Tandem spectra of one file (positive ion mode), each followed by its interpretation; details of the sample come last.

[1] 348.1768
STRONG (>20%): m/z 215.1388 [C10H19N2O3+ loss of C4H7NO4], 201.1233 [C9H17N2O3+ loss of C5H9NO4], 187.1439 [C9H19N2O2+ loss of C5H7NO5], 173.1286 [C8H17N2O2+ loss of C6H9NO5], 147.0763 [C5H11N2O3+], 136.0617, 130.0499 [C5H8NO3+], 86.0964 [C5H12N+], 72.0809 [C4H10N+]
WEAK (<20%): m/z 249.1084 [C9H17N2O6+ loss of C5H9NO], 234.1082 [C8H16N3O5+ loss of C6H10O2], 217.0821 [C8H13N2O5+ loss of C6H13NO2], 197.1287 [C10H17N2O2+ loss of C4H9NO5], 185.0557 [C7H9N2O4+ loss of C7H17NO3], 148.0606 [C5H10NO4+], 129.1025 [C6H13N2O+], 128.1071 [C7H14NO+], 106.0498 [C3H8NO3+], 101.0708 [C4H9N2O+], 84.0445 [C4H6NO+], 74.0601 [C3H8NO+], 70.0652 [C4H8N+]
ID: C14H26N3O7+; most likely C14H25N3O7 as [M+H]+. No structure assigned. Likely class: Polypeptides. Estimated probability 0.95. Observed at 1.8 min.
Structure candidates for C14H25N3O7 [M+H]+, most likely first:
Leu-Ser-Glu, CC(C)CC(N)C(=O)NC(CO)C(=O)NC(CCC(=O)O)C(=O)O: 14%
none of these: 86%

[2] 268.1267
STRONG (>20%): m/z 268.1265 [precursor], 169.0584 [C5H10N2NaO3+ loss of C5H9NO], 152.0318 [C5H7NNaO3+ loss of C5H12N2O], 151.0478 [C5H8N2NaO2+ loss of C5H11NO2], 110.0713 [C5H8N3+ loss of C5H11NaO4]
WEAK (<20%): m/z 251.1503, 250.1149, 223.1548, 182.0812 [C9H12NO3+ loss of CH7N2NaO], 180.0270 [C6H7NNaO4+ loss of C4H12N2], 156.0770 [C6H10N3O2+ loss of C4H9NaO2], 137.0459, 136.0753, 123.0530 [C4H8N2NaO+ loss of C6H11NO3], 86.0962, 84.0808, 70.0651, 60.0447 [C2H6NO+]
ID: C10H19N3NaO4+; most likely C10H19N3O4 as [M+Na]+. No structure assigned. Likely class: Carboxylic acids and derivatives. Estimated probability 0.97. Observed at 1.6 min.
Structure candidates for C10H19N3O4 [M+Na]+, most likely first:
H-Val-Gln-OH, CC(C)C(N)C(=O)NC(CCC(N)=O)C(=O)O: 15%
Glutaminyl-Valine, CC(C)C(NC(=O)C(N)CCC(N)=O)C(=O)O: 6%
none of these: 79%

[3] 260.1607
STRONG (>20%): m/z 242.1499 [C11H20N3O3+ loss of H2O], 197.1285 [C10H17N2O2+ loss of CH5NO2], 196.1445 [C10H18N3O+ loss of CH2O2 + H2O], 132.1020 [C6H14NO2+ loss of C5H8N2O2], 86.0965 [C5H12N+ loss of C6H10N2O4], 84.0445 [C4H6NO+ loss of C7H16N2O3], 83.0604 [C4H7N2+ loss of C7H15NO4]
WEAK (<20%): m/z 243.1543, 243.1333 [C11H19N2O4+ loss of NH3], 225.1227, 198.1319, 198.1125, 147.1128 [C6H15N2O2+ loss of C5H7NO2], 130.0863, 129.1022 [C6H13N2O+ loss of C5H9NO3], 129.0658 [C5H9N2O2+ loss of C6H13NO2], 120.0808, 115.0867, 101.0710 [C4H9N2O+ loss of C7H13NO3], 84.0808 [C5H10N+ loss of C6H12N2O4], 72.0810, 70.0652 [C4H8N+ loss of C7H14N2O4]
ID: Composition C11H22N3O4+; not identified further. Likely class: Carboxylic acids and derivatives. Possibly formed in the source. Estimated probability 1.00. Observed at 2.2 min.

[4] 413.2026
STRONG (>20%): m/z 199.1075 [C9H15N2O3+], 187.1077 [C8H15N2O3+], 70.0652 [C4H8N+]
WEAK (<20%): m/z 227.1024 [C10H15N2O4+ loss of C8H14N2O3], 209.0913, 195.0874 [C8H11N4O2+], 181.0970, 110.0714 [C5H8N3+]
ID: C18H29N4O7+; most likely C18H28N4O7 as [M+H]+. No structure assigned. Likely class: Polypeptides. Estimated probability 0.98. Observed at 1.5 min.
Structure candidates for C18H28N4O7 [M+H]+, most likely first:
CC(NC(=O)C1CCCN1C(=O)C(CCC(=O)O)NC(=O)C1CCCN1)C(=O)O (in silico): 20%
none of these: 80%

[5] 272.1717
STRONG (>20%): m/z 272.1715 [precursor], 175.1190 [C6H15N4O2+ loss of C5H7NO], 70.0652 [C4H8N+]
WEAK (<20%): m/z 255.1450 [C11H19N4O3+ loss of NH3], 254.1609 [C11H20N5O2+ loss of H2O], 213.1231 [C10H17N2O3+ loss of CH5N3], 212.1391, 195.1127 [C10H15N2O2+ loss of CH7N3O], 194.1288 [C10H16N3O+ loss of CH6N2O2], 185.1031, 158.0924 [C6H12N3O2+ loss of C5H10N2O], 157.1086 [C6H13N4O+ loss of C5H9NO2], 140.0818 [C6H10N3O+ loss of C5H12N2O2], 116.0706 [C5H10NO2+ loss of C6H12N4O], 115.0866 [C5H11N2O+ loss of C6H11N3O2], 113.0709, 112.0870 [C5H10N3+ loss of C6H12N2O3], 86.0964, 60.0559
ID: [M+H]+ of C11H21N5O3. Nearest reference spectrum Prolylarginine, N=C(N)NCCCC(NC(=O)C1CCCN1)C(=O)O; the fit is partial, so an isomer is as likely. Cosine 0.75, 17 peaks. Observed at 2.4 min.

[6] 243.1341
STRONG (>20%): m/z 197.1284 [C10H17N2O2+ loss of CH2O2], 132.1019 [C6H14NO2+ loss of C5H5NO2], 86.0964 [C5H12N+ loss of C6H7NO4], 84.0444 [C4H6NO+ loss of C7H13NO3]
WEAK (<20%): m/z 243.1340 [precursor], 141.0658, 129.1021, 129.0658 [C5H9N2O2+ loss of C6H10O2]
ID: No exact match. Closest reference: Pyroglutamylvaline, CC(C)C(NC(=O)C1CCC(=O)N1)C(=O)O ([M+H]+ 229.1183), shifted by +14.0157 (+CH2). That gives C11H18N2O4 ([M+H]+). Suggests one more CH2 (methylated form or homolog). The scaffold is a hypothesis. Observed at 2.4 min.

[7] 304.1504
STRONG (>20%): m/z 201.1232 [C9H17N2O3+ loss of C3H5NO3], 187.0713 [C7H11N2O4+ loss of C5H11NO2], 72.0808 [C4H10N+]
WEAK (<20%): m/z 286.1515, 229.1182 [C10H17N2O4+ loss of C2H5NO2], 226.8938, 205.0820 [C7H13N2O5+ loss of C5H9NO], 204.1054, 203.1024, 187.1066, 183.1127 [C9H15N2O2+ loss of C3H7NO4], 175.1189, 157.1084, 147.0765 [C5H11N2O3+ loss of C7H11NO3], 143.1177 [C7H15N2O+ loss of C5H7NO5], 102.0549 [C4H8NO2+], 86.0965 [C5H12N+], 84.0444 [C4H6NO+], 76.0394, 70.0653 [C4H8N+], 60.0559, 55.0546
ID: C12H22N3O6+; most likely C12H21N3O6 as [M+H]+. No structure assigned. Estimated probability 1.00. Observed at 1.4 min.
Structure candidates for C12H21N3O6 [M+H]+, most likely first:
Val-Glu-Gly, CC(C)C(N)C(=O)NC(CCC(=O)O)C(=O)NCC(=O)O: 13%
none of these: 87%

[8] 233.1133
STRONG (>20%): m/z 198.0761 [C9H12NO4+ loss of H2O + NH3], 187.1076 [C8H15N2O3+ loss of CH2O2], 173.0921 [C7H13N2O3+ loss of C2H4O2], 152.0706 [C8H10NO2+ loss of CH7NO3], 127.0865 [C6H11N2O+ loss of C3H6O4], 118.0862 [C5H12NO2+ loss of C4H5NO3], 88.0393 [C3H6NO2+ loss of C6H11NO3], 86.0964 [C5H12N+ loss of C4H5NO5], 72.0808 [C4H10N+ loss of C5H7NO5]
WEAK (<20%): m/z 233.1143 [precursor], 215.1019 [C9H15N2O4+ loss of H2O], 170.0811 [C8H12NO3+ loss of CH5NO2], 169.0971 [C8H13N2O2+ loss of CH2O2 + H2O], 155.0811 [C7H11N2O2+ loss of C2H6O3], 142.0862 [C7H12NO2+ loss of C2H5NO3], 141.1022 [C7H13N2O+ loss of C2H4O4], 120.0655, 110.0237 [C5H4NO2+ loss of C4H13NO3], 84.9597, 84.0808 [C5H10N+ loss of C4H7NO5], 70.0651 [C4H8N+ loss of C5H9NO5], 55.0547 [C4H7+ loss of C5H10N2O5]
ID: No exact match. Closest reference: aspartylleucine, CC(C)CC(NC(=O)C(N)CC(=O)O)C(=O)O ([M+H]+ 247.1288), shifted by -14.0157 (-CH2). So [M+H]+ of C9H16N2O5. Likely change: one CH2 fewer (demethylated form or lower homolog). The scaffold is a hypothesis. Observed at 1.7 min.

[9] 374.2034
STRONG (>20%): m/z 200.1392 [C9H18N3O2+ loss of C6H10N2O4], 183.1127 [C9H15N2O2+ loss of C6H13N3O4], 147.0763 [C5H11N2O3+], 130.0499 [C5H8NO3+], 129.1023 [C6H13N2O+], 86.0964 [C5H12N+], 70.0652 [C4H8N+]
WEAK (<20%): m/z 355.2626, 270.1443 [C12H20N3O4+ loss of C3H8N2O2], 244.0933 [C9H14N3O5+ loss of C6H14N2O], 217.1186 [C9H17N2O4+ loss of C6H11N3O2], 215.1389 [C10H19N2O3+ loss of C5H9N3O3], 201.1231 [C9H17N2O3+ loss of C6H11N3O3], 155.1176 [C8H15N2O+], 147.1129 [C6H15N2O2+], 141.1024 [C7H13N2O+], 131.1181 [C6H15N2O+], 101.0708 [C4H9N2O+], 88.0392 [C3H6NO2+], 84.0809 [C5H10N+], 84.0445 [C4H6NO+], 72.0808 [C4H10N+]
ID: C15H28N5O6+; most likely C15H27N5O6 as [M+H]+. No structure assigned. Likely class: Polypeptides. Estimated probability 0.97. Observed at 1.6 min.

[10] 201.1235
STRONG (>20%): m/z 173.1285 [C8H17N2O2+ loss of CO], 86.0964 [C5H12N+ loss of C4H5NO3], 60.0447 [C2H6NO+ loss of C7H11NO2]
WEAK (<20%): m/z 201.1234 [precursor], 156.1020 [C8H14NO2+ loss of CH3NO], 155.1178, 141.1021 [C7H13N2O+ loss of C2H4O2], 128.1070 [C7H14NO+ loss of C2H3NO2], 105.0658, 98.0239, 88.0394, 87.0554 [C3H7N2O+ loss of C6H10O2], 69.0700 [C5H9+ loss of C4H8N2O3]
ID: C9H17N2O3+; most likely C9H16N2O3 as [M+H]+. No structure assigned. Likely class: Carboxylic acids and derivatives. Estimated probability 0.87. Observed at 2.2 min.
Structure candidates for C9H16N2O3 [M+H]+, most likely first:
Cyclo-(Ile-Ser), CCC(C)C1NC(=O)C(CO)NC1=O: 25%
CC(C)CC1N=C(O)C(CO)N=C1O: 19%
none of these: 56%

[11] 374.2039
STRONG (>20%): m/z 200.1394 [C9H18N3O2+ loss of C6H10N2O4], 183.1129 [C9H15N2O2+ loss of C6H13N3O4], 147.0764 [C5H11N2O3+], 130.0499 [C5H8NO3+], 86.0965 [C5H12N+], 70.0653 [C4H8N+]
WEAK (<20%): m/z 270.1447 [C12H20N3O4+ loss of C3H8N2O2], 245.1695, 228.1347 [C10H18N3O3+ loss of C5H10N2O3], 201.1235 [C9H17N2O3+ loss of C6H11N3O3], 175.1191 [C6H15N4O2+ loss of C9H13NO4], 157.0974 [C7H13N2O2+], 155.1183 [C8H15N2O+], 141.1020 [C7H13N2O+], 129.1022 [C6H13N2O+], 129.0659 [C5H9N2O2+], 118.0862 [C5H12NO2+], 101.0710 [C4H9N2O+], 88.0394 [C3H6NO2+], 84.0809 [C5H10N+], 84.0445 [C4H6NO+], 72.0810 [C4H10N+]
ID: C15H28N5O6+; most likely C15H27N5O6 as [M+H]+. No structure assigned. Likely class: Polypeptides. Estimated probability 0.98. Observed at 2.0 min.

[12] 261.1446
STRONG (>20%): m/z 86.0964 [C5H12N+ loss of C6H9NO5], 84.0808 [C5H10N+ loss of C6H11NO5]
WEAK (<20%): m/z 243.1699, 148.0604 [C5H10NO4+ loss of C6H11NO], 147.1127 [C6H15N2O2+ loss of C5H6O3], 147.0763 [C5H11N2O3+ loss of C6H10O2], 143.1177 [C7H15N2O+ loss of C4H6O4], 130.0863 [C6H12NO2+ loss of C5H9NO3], 130.0499 [C5H8NO3+ loss of C6H13NO2], 129.1021 [C6H13N2O+ loss of C5H8O4], 101.1074, 87.0998, 84.0445 [C4H6NO+ loss of C7H15NO4], 72.0808 [C4H10N+ loss of C7H11NO5], 69.0700 [C5H9+ loss of C6H12N2O5]
ID: Leu-Glu, C11H20N2O5, [M+H]+, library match (level 2). SMILES CC(C)CC(N)C(=O)NC(CCC(=O)O)C(=O)O Regioisomers cannot be ruled out by MS2. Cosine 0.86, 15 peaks. Observed at 1.4 min.

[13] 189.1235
STRONG (>20%): m/z 143.1179 [C7H15N2O+ loss of CH2O2], 132.1019 [C6H14NO2+ loss of C2H3NO], 86.0964 [C5H12N+ loss of C3H5NO3], 86.0601 [C4H8NO+ loss of C4H9NO2], 75.0553 [C2H7N2O+ loss of C6H10O2]
WEAK (<20%): m/z 189.1228 [precursor], 69.0701
ID: C8H17N2O3+; most likely C8H16N2O3 as [M+H]+. No structure assigned. Likely class: Carboxylic acids and derivatives. Estimated probability 0.96. Observed at 2.3 min.
Structure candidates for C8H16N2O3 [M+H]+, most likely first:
Gly-Ile, CCC(C)C(NC(=O)CN)C(=O)O: 15%
Gly-Leu, CC(C)CC(NC(=O)CN)C(=O)O: 12%
none of these: 73%

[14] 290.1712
STRONG (>20%): m/z 226.1184 [C10H16N3O3+ loss of C2H8O2], 209.0921 [C10H13N2O3+ loss of C2H11NO2], 187.1441 [C9H19N2O2+ loss of C3H5NO3], 177.0870 [C6H13N2O4+ loss of C6H11NO], 175.1076 [C7H15N2O3+ loss of C5H9NO2], 159.0278, 157.1336 [C8H17N2O+ loss of C4H7NO4], 145.0608 [C5H9N2O3+ loss of C7H15NO2], 129.1022 [C6H13N2O+ loss of C6H11NO4], 127.0502 [C5H7N2O2+ loss of C7H17NO3], 118.0863 [C5H12NO2+ loss of C7H12N2O3], 86.0965 [C5H12N+], 72.0809 [C4H10N+]
WEAK (<20%): m/z 215.1392 [C10H19N2O3+ loss of C2H5NO2], 173.0557 [C6H9N2O4+ loss of C6H15NO], 159.0764 [C6H11N2O3+ loss of C6H13NO2], 157.0971 [C7H13N2O2+ loss of C5H11NO3], 142.1227 [C8H16NO+ loss of C4H8N2O4], 88.0394 [C3H6NO2+], 85.0396 [C3H5N2O+], 74.0601 [C3H8NO+], 70.0652 [C4H8N+]
ID: C12H24N3O5+; most likely C12H23N3O5 as [M+H]+. No structure assigned. Estimated probability 0.99. Observed at 1.9 min.

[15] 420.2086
STRONG (>20%): m/z 220.0926 [C7H14N3O5+], 203.0662 [C7H11N2O5+], 202.0821 [C7H12N3O4+], 185.0557 [C7H9N2O4+], 183.1128 [C9H15N2O2+], 173.1283 [C8H17N2O2+], 133.0607 [C4H9N2O3+], 86.0964 [C5H12N+], 60.0447 [C2H6NO+]
WEAK (<20%): m/z 307.1244 [C10H19N4O7+ loss of C6H11NO], 289.1149 [C10H17N4O6+ loss of C6H13NO2], 272.0874 [C10H14N3O6+ loss of C6H16N2O2], 271.1039 [C10H15N4O5+ loss of C6H15NO3], 270.1445 [C12H20N3O4+ loss of C4H10N2O4], 254.0775, 201.1230 [C9H17N2O3+], 175.0714 [C6H11N2O4+], 157.0607 [C6H9N2O3+], 155.1180 [C8H15N2O+], 147.0762 [C5H11N2O3+], 87.0554 [C3H7N2O+], 70.0289
ID: C16H30N5O8+; most likely C16H29N5O8 as [M+H]+. No structure assigned. Likely class: Polypeptides. Estimated probability 1.00. Observed at 1.5 min.
Structure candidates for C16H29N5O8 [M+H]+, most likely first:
CC(C)CC(N)C(=O)NC(CO)C(=O)NC(CO)C(=O)NC(CC(N)=O)C(=O)O (in silico): 15%
CCC(C)C(N)C(=O)NC(CO)C(=O)NC(CO)C(=O)NC(CC(N)=O)C(=O)O (in silico): 3%
none of these: 82%

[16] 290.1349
STRONG (>20%): m/z 173.0556 [C6H9N2O4+ loss of C5H11NO2], 145.0607 [C5H9N2O3+ loss of C6H11NO3], 127.0502 [C5H7N2O2+ loss of C6H13NO4], 118.0862 [C5H12NO2+ loss of C6H8N2O4], 101.0710 [C4H9N2O+ loss of C7H11NO5], 72.0808 [C4H10N+]
WEAK (<20%): m/z 233.1135 [C9H17N2O5+ loss of C2H3NO], 226.1183 [C10H16N3O3+ loss of CH2O2 + H2O], 198.0761 [C9H12NO4+ loss of C2H8N2O2], 187.1440, 187.1075 [C8H15N2O3+ loss of C3H5NO3], 177.0868, 175.1190, 173.1284 [C8H17N2O2+ loss of C3H3NO4], 169.0971 [C8H13N2O2+ loss of C3H7NO4], 159.0277 [C4H5N3O4+•], 157.1337, 143.1179 [C7H15N2O+ loss of C4H5NO5], 110.0713 [C5H8N3+ loss of C6H12O6], 88.0393 [C3H6NO2+], 86.0964 [C5H12N+], 70.0652 [C4H8N+]
ID: C11H20N3O6+; most likely C11H19N3O6 as [M+H]+. No structure assigned. Estimated probability 1.00. Observed at 1.8 min.
Structure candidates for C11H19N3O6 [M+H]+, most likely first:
Gly-Asp-Val, CC(C)C(NC(=O)C(CC(=O)O)NC(=O)CN)C(=O)O: 47%
none of these: 53%

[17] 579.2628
STRONG (>20%): m/z 357.1398, 347.1562 [C13H23N4O7+], 329.1453, 260.1244 [C10H18N3O5+], 246.1086 [C9H16N3O5+], 242.1133 [C10H16N3O4+], 217.0818 [C8H13N2O5+], 215.1027 [C9H15N2O4+], 207.0975 [C7H15N2O5+], 189.0871 [C7H13N2O4+], 187.1079 [C8H15N2O3+], 159.0766 [C6H11N2O3+], 74.0601 [C3H8NO+], 72.0809 [C4H10N+]
WEAK (<20%): m/z 462.1844, 316.1497 [C13H22N3O6+], 311.1340, 256.0925 [C10H14N3O5+], 228.0978 [C9H14N3O4+], 214.1188 [C9H16N3O3+], 171.0767 [C7H11N2O3+], 131.0816 [C5H11N2O2+]
ID: C22H39N6O12+; most likely C22H38N6O12 as [M+H]+. No structure assigned. Likely class: Carboxylic acids and derivatives. Estimated probability 0.93. Observed at 1.9 min.

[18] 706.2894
STRONG (>20%): m/z 300.1189 [C12H18N3O6+], 260.1240 [C10H18N3O5+], 217.0819 [C8H13N2O5+], 155.0815 [C7H11N2O2+], 70.0652 [C4H8N+]
WEAK (<20%): m/z 429.1619 [C17H25N4O9+], 318.1295 [C12H20N3O7+], 282.1080 [C12H16N3O5+], 261.1271, 242.1133 [C10H16N3O4+], 231.0975 [C9H15N2O5+], 213.0867 [C9H13N2O4+], 209.0919, 203.1025, 199.0713, 189.0870 [C7H13N2O4+], 185.0924, 171.0760, 163.0713 [C5H11N2O4+], 145.0607 [C5H9N2O3+], 127.0866, 74.0600
ID: C27H44N7O15+; most likely C27H43N7O15 as [M+H]+. No structure assigned. Likely class: Polypeptides. Estimated probability 0.97. Observed at 2.1 min.

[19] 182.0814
STRONG (>20%): m/z 165.0546 [C9H9O3+ loss of NH3], 136.0757 [C8H10NO+ loss of CH2O2], 123.0440 [C7H7O2+ loss of C2H5NO], 113.9637
WEAK (<20%): m/z 182.0813 [precursor], 166.0577, 159.9693, 154.9901, 147.0440 [C9H7O2+ loss of H2O + NH3], 141.9586, 140.9510, 137.0793, 131.9742, 119.0492 [C8H7O+ loss of CH5NO2], 118.9676, 95.0489 [C6H7O+ loss of C3H5NO2], 91.0542 [C7H7+ loss of C2H5NO3], 90.9477, 84.0443, 72.9372, 72.0808
ID: C9H11NO3, [M+H]+: Tyrosine or an isomer (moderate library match). NC(Cc1ccc(O)cc1)C(=O)O. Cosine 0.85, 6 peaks. Observed at 1.7 min.

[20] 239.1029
STRONG (>20%): m/z 193.0972 [C10H13N2O2+ loss of CH2O2], 182.0812 [C9H12NO3+ loss of C2H3NO], 165.0547 [C9H9O3+ (piece *C(Cc1ccc(O)cc1)C(=O)O)], 136.0757 [C8H10NO+ tyrosine immonium]
WEAK (<20%): m/z 147.0440 [C9H7O2+ loss of C2H8N2O2], 137.0791, 123.0439 [C7H7O2+ loss of C4H8N2O2], 119.0493 [C8H7O+ loss of C3H8N2O3]
ID: C11H14N2O4, seen as [M+H]+. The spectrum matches Gly-Tyr, Oc1ccc(CC(N=C(O)CN)C(=O)O)cc1 (MSI level 2). Stereochemistry is not determined. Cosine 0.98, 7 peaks. Observed at 1.7 min.

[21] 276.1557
STRONG (>20%): m/z 159.1128 [C7H15N2O2+ loss of C4H7NO3], 129.1022 [C6H13N2O+ loss of C5H9NO4], 86.0964 [C5H12N+ loss of C6H10N2O5], 84.0808 [C5H10N+ loss of C6H12N2O5], 72.0808 [C4H10N+]
WEAK (<20%): m/z 276.1518, 259.1284 [C11H19N2O5+ loss of NH3], 258.1316, 230.1383, 177.0867 [C6H13N2O4+ loss of C5H9NO], 173.1284 [C8H17N2O2+ loss of C3H5NO3], 163.0712 [C5H11N2O4+ loss of C6H11NO], 159.0765 [C6H11N2O3+ loss of C5H11NO2], 147.1127 [C6H15N2O2+ loss of C5H7NO3], 143.1179 [C7H15N2O+ loss of C4H7NO4], 132.1019 [C6H14NO2+ loss of C5H8N2O3], 131.0815 [C5H11N2O2+ loss of C6H11NO3], 120.0655 [C4H10NO3+ loss of C7H12N2O2], 101.1073 [C5H13N2+ loss of C6H9NO5], 88.0392 [C3H6NO2+ loss of C8H16N2O3], 70.0652 [C4H8N+], 60.0447 [C2H6NO+]
ID: C11H22N3O5+; most likely C11H21N3O5 as [M+H]+. No structure assigned. Estimated probability 1.00. Observed at 1.7 min.

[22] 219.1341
STRONG (>20%): m/z 173.1286 [C8H17N2O2+ loss of CH2O2], 132.1020 [C6H14NO2+ loss of C3H5NO2], 86.0965 [C5H12N+ loss of C4H7NO4], 60.0447 [C2H6NO+ loss of C7H13NO3]
WEAK (<20%): m/z 219.1340 [precursor], 201.1233 [C9H17N2O3+ loss of H2O], 174.1315, 143.0733, 128.1069 [C7H14NO+ loss of C2H5NO3], 87.0554 [C3H7N2O+ loss of C6H12O3], 74.0601 [C3H8NO+ loss of C6H11NO3], 72.0809 [C4H10N+ loss of C5H9NO4]
ID: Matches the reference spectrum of Serylleucine. Formula C9H18N2O4, ion [M+H]+, structure CC(C)CC(NC(=O)C(N)CO)C(=O)O. Ambiguous: Ser-Ile (CCC(C)C(NC(=O)C(N)CO)C(=O)O) fits too. Compound class: Organic acids and derivatives / Carboxylic acids and derivatives. Observed at 2.2 min.

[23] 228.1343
STRONG (>20%): m/z 228.1342 [precursor], 183.1128 [C9H15N2O2+ loss of CH3NO], 182.1288 [C9H16N3O+ loss of CH2O2], 83.0604 [C4H7N2+ loss of C6H11NO3], 72.0809 [C4H10N+ loss of C6H8N2O3]
WEAK (<20%): m/z 155.1183 [C8H15N2O+ loss of C2H3NO2], 129.1021, 129.0657 [C5H9N2O2+ loss of C5H9NO], 118.0862 [C5H12NO2+ loss of C5H6N2O], 110.0714, 86.0965 [C5H12N+ loss of C5H6N2O3], 84.0444 [C4H6NO+ loss of C6H12N2O2], 70.0652 [C4H8N+ loss of C6H10N2O3], 60.0447
ID: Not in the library, but it fragments like Pyroglutamylvaline (CC(C)C(NC(=O)C1CCC(=O)N1)C(=O)O) offset by -0.9840 = +HN -O. That gives C10H17N3O3 ([M+H]+). The link is tentative. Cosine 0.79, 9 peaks. Observed at 1.6 min.

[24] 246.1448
STRONG (>20%): m/z 229.1180 [C10H17N2O4+ loss of NH3], 228.1342 [C10H18N3O3+ loss of H2O], 183.1128 [C9H15N2O2+ loss of CH5NO2], 182.1286 [C9H16N3O+ loss of CH2O2 + H2O], 118.0863 [C5H12NO2+ loss of C5H8N2O2], 86.0964 [C5H12N+ loss of C5H8N2O4], 84.0808 [C5H10N+ loss of C5H10N2O4], 84.0444 [C4H6NO+ loss of C6H14N2O3], 83.0604 [C4H7N2+ loss of C6H13NO4], 72.0809 [C4H10N+ loss of C6H10N2O4]
WEAK (<20%): m/z 211.1081 [C10H15N2O3+ loss of H2O + NH3], 147.1129 [C6H15N2O2+ loss of C4H5NO2], 147.0764 [C5H11N2O3+ loss of C5H9NO], 143.1179 [C7H15N2O+ loss of C3H5NO3], 138.0913, 130.0862, 129.1021 [C6H13N2O+ loss of C4H7NO3], 101.0709 [C4H9N2O+ loss of C6H11NO3], 70.0653 [C4H8N+ loss of C6H12N2O4], 69.0699
ID: C10H20N3O4+; most likely C10H19N3O4 as [M+H]+. No structure assigned. Likely class: Carboxylic acids and derivatives. Estimated probability 0.94. Observed at 1.5 min.

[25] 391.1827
STRONG (>20%): m/z 187.1073 [C8H15N2O3+], 187.0714 [C7H11N2O4+], 159.1129 [C7H15N2O2+]
WEAK (<20%): m/z 229.1178, 205.0816 [C7H13N2O5+ loss of C8H14N2O3], 188.0746, 160.1158, 114.0912, 102.0550 [C4H8NO2+], 87.0551, 86.0965, 84.0444 [C4H6NO+], 76.0394 [C2H6NO2+], 72.0808 [C4H10N+], 60.0448
ID: C15H27N4O8+; most likely C15H26N4O8 as [M+H]+. No structure assigned. Estimated probability 0.99. Observed at 1.8 min.
Structure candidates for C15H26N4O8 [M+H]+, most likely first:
CC(C)C(NC(=O)C(N)CO)C(=O)NC(CCC(=O)O)C(=O)NCC(=O)O (in silico): 18%
AS-I toxin, CC(C)C(NC(=O)C(N)CO)C(=O)NCC(=O)NC(CCC(=O)O)C(=O)O: 3%
none of these: 79%

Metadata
Source given for the study: Mammalia
Instrument: Q Exactive
Study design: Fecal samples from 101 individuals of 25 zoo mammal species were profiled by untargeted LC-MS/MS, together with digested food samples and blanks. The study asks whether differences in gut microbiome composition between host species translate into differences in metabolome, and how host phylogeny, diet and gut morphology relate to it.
Material: in vitro digested food
Method: LC-MS/MS, Q Exactive, DDA
Extract: 50% methanol
Project: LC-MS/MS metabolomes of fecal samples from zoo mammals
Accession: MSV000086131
